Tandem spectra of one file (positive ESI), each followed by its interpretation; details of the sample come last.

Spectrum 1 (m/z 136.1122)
67.0544  8 <C5H7+ (loss of C4H7N)>
79.0544  7 <C6H7+ (loss of C3H7N)>
81.0702  5 <C6H9+ (loss of C3H5N)>
91.0541  36 <C7H7+ (loss of C2H7N)>
93.0697  19 <C7H9+ (loss of C2H5N)>
119.0854  23 <C9H11+ (loss of NH3)>
136.1118  100 <precursor>
Interpretation: Composition C9H14N+; not identified further. Retention time: 165 s.

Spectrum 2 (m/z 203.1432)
119.0854  55 <C9H11+ (loss of C5H8O)>
133.0649  2
133.1019  2
157.1012  3
159.1168  100 <C12H15+ (loss of C2H4O)>
160.1209  9
185.1336  7
203.1432  39 <precursor>
Interpretation: Composition C14H19O+; not identified further. Retention time: 176 s.

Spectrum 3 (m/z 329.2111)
81.0700  11 <C6H9+>
117.0705  8 <C9H9+>
123.1501  7
143.0852  7 <C11H11+ (loss of C10H18O3)>
147.1174  7 <C11H15+ (loss of C10H14O3)>
157.1013  13 <C12H13+ (loss of C9H16O3)>
159.1172  9 <C12H15+ (loss of C9H14O3)>
169.1012  11 <C13H13+ (loss of C8H16O3)>
183.1159  9 <C14H15+ (loss of C7H14O3)>
223.1488  8 <C17H19+ (loss of C4H10O3)>
239.1796  11 <C18H23+ (loss of C3H6O3)>
251.1784  9 <C19H23+ (loss of C2H6O3)>
269.1921  7
283.2056  8 <C20H27O+ (loss of CH2O2)>
293.1905  12 <C21H25O+ (loss of 2 H2O)>
311.1998  100 <C21H27O2+ (loss of H2O)>
312.2052  15
329.2120  63 <precursor>
Interpretation: Composition C21H29O3+; not identified further. Retention time: 179 s.

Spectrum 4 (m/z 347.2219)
93.0699  9 <C7H9+>
107.0857  8 <C8H11+>
131.0855  8 <C10H11+>
141.0694  9 <C11H9+>
145.1006  14 <C11H13+>
163.1117  8 <C11H15O+ (loss of C10H16O3)>
169.1011  10 <C13H13+ (loss of C8H18O4)>
183.1168  11 <C14H15+ (loss of C7H16O4)>
239.1803  8
251.1787  7 <C19H23+ (loss of C2H8O4)>
253.1949  10 <C19H25+ (loss of C2H6O4)>
265.1950  14 <C20H25+ (loss of CH6O4)>
271.2072  9
289.2167  35 <C19H29O2+ (loss of C2H2O2)>
293.1899  14 <C21H25O+ (loss of 3 H2O)>
311.2008  59 <C21H27O2+ (loss of 2 H2O)>
329.2119  10 <C21H29O3+ (loss of H2O)>
347.2227  100 <precursor>
Interpretation: Composition C21H31O4+; not identified further. Likely class: Steroids and steroid derivatives. Retention time: 181 s.

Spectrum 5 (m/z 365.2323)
81.0700  13 <C6H9+>
107.0857  10 <C8H11+>
131.0853  10 <C10H11+>
155.0860  9 <C12H11+>
157.1012  11 <C12H13+>
159.1167  10 <C12H15+>
183.1163  9 <C14H15+ (loss of C7H18O5)>
239.1784  11 <C18H23+ (loss of C3H10O5)>
251.1798  11 <C19H23+ (loss of C2H10O5)>
265.1949  11 <C20H25+ (loss of CH8O5)>
283.2044  10 <C20H27O+ (loss of CH6O4)>
293.1891  12 <C21H25O+ (loss of H8O4)>
301.2149  9 <C20H29O2+ (loss of CH2O2 + H2O)>
311.1999  100 <C21H27O2+ (loss of 3 H2O)>
312.2032  10
329.2111  24 <C21H29O3+ (loss of 2 H2O)>
347.2215  26 <C21H31O4+ (loss of H2O)>
365.2323  37 <precursor>
Interpretation: C21H33O5+; most likely C21H32O5 as [M+H]+. No structure assigned. Retention time: 182 s.
Ranked candidates for C21H32O5 [M+H]+: 0.27 3a,11b,21-Trihydroxy-20-oxo-5b-pregnan-18-al, CC12CCC(O)CC1CCC1C2C(O)CC2(C=O)C(C(=O)CO)CCC12; 0.16 Tetrahydrocortisone, CC12CCC(O)CC1CCC1C2C(=O)CC2(C)C1CCC2(O)C(=O)CO; 0.05 Tetrahydroaldosterone, CC12CCC(O)CC1CCC1C2C2CC3(C(O)O2)C(C(=O)CO)CCC13; 0.52 none of these

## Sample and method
Organism or sample type: Rattus norvegicus
Instrument: Q Exactive
Extract: 50% MeOH
Material: cecum
Setting: site MI
Method: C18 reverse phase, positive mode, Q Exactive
Title: CMI - SEED - Cecum Metabolomics
